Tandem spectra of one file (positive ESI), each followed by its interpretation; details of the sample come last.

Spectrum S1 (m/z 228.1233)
msms = [(83.0753, 7), (99.0450, 6, "C5H7O2+"), (105.0319, 51), (119.0817, 6), (120.0859, 6), (128.1167, 12), (139.0410, 6), (141.0877, 6), (149.0604, 100, "C9H9O2+ (C2H9NO2 lost)"), (149.0989, 6), (150.0630, 22), (157.0765, 7), (169.0918, 7), (191.1414, 7), (193.1031, 6), (195.1082, 6), (201.1122, 6, "C10H17O4+ (HCN lost)"), (205.0367, 7), (207.0499, 6), (209.1482, 6), (211.0955, 34, "C11H15O4+ (NH3 lost)"), (211.1259, 6)]
Identity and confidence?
Composition C11H18NO4+; not identified further. Confidence 0.97. RT = 1.0 min.
Structure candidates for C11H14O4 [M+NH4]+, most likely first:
  2-(2-Hydroxyethoxy)ethyl benzoate, O=C(OCCOCCO)c1ccccc1, p=0.20
  something else, p=0.80

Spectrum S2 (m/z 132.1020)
msms = [(75.0240, 9), (86.0957, 62, "C5H12N+ (CH2O2 lost)"), (86.1213, 6), (87.0721, 4), (98.9562, 8), (113.9623, 9), (124.9084, 8), (132.1006, 100, "precursor")]
Best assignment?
Likely formula C6H13NO2 ([M+H]+, ion C6H14NO2+). Confidence 0.98. RT = 3.2 min.
Structure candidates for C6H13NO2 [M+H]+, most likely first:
  Isoleucine, CCC(C)C(N)C(=O)O, p=0.13
  Leucine, CC(C)CC(N)C(=O)O, p=0.04
  something else, p=0.83

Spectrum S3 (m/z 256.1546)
msms = [(105.0334, 22, "C7H5O+"), (117.0907, 20, "C6H13O2+"), (163.0760, 100, "C10H11O2+ (C3H11NO2 lost)"), (164.0790, 11), (239.1282, 35, "C13H19O4+ (NH3 lost)"), (239.1590, 2), (240.1327, 6)]
Best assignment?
Likely formula C13H18O4 ([M+NH4]+, ion C13H22NO4+). Likely class: Benzene and substituted derivatives. Confidence 0.99. RT = 4.1 min

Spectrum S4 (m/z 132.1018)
msms = [(86.0954, 90, "C5H12N+ (CH2O2 lost)"), (87.0981, 10), (115.0386, 10), (132.1016, 100, "precursor")]
Best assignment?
Likely formula C6H13NO2 ([M+H]+, ion C6H14NO2+). Likely class: Carboxylic acids and derivatives. Confidence 0.94. RT = 4.4 min.
Structure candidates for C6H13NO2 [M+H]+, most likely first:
  Isoleucine, CCC(C)C(N)C(=O)O, p=0.26
  Leucine, CC(C)CC(N)C(=O)O, p=0.05
  something else, p=0.69

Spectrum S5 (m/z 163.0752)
msms = [(85.0290, 12, "C4H5O2+ (C6H6 lost)"), (93.0667, 8), (105.0340, 53, "C7H5O+ (C3H6O lost)"), (105.0567, 10), (105.9469, 3), (106.0329, 14), (135.1172, 12), (139.0270, 1), (163.0754, 100, "precursor")]
Best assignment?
Likely formula C10H10O2 ([M+H]+, ion C10H11O2+). Confidence 0.96. RT = 5.9 min.
Structure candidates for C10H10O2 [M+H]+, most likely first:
  Benzoylacetone, CC(=O)CC(=O)c1ccccc1, p=0.36
  2,3-bis(ethenyl)-6-methylpyran-4-one, C=Cc1oc(C)cc(=O)c1C=C, p=0.14
  2-methyl-7,8-dihydrochromen-4-one, Cc1cc(=O)c2c(o1)CCC=C2, p=0.10
  Allyl benzoate, C=CCOC(=O)c1ccccc1, p=0.05
  something else, p=0.35

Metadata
Sample origin: Homo sapiens
MS platform: maXis
Preparation in this study: Swabs of body sites and surfboard extracted; C18 reversed-phase LC-MS in positive mode on a maXis QTOF.
Study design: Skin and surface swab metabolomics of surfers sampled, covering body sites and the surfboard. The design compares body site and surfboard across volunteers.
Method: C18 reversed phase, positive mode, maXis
Material: skin swab: Chest
Study: Surferbiome Ireland
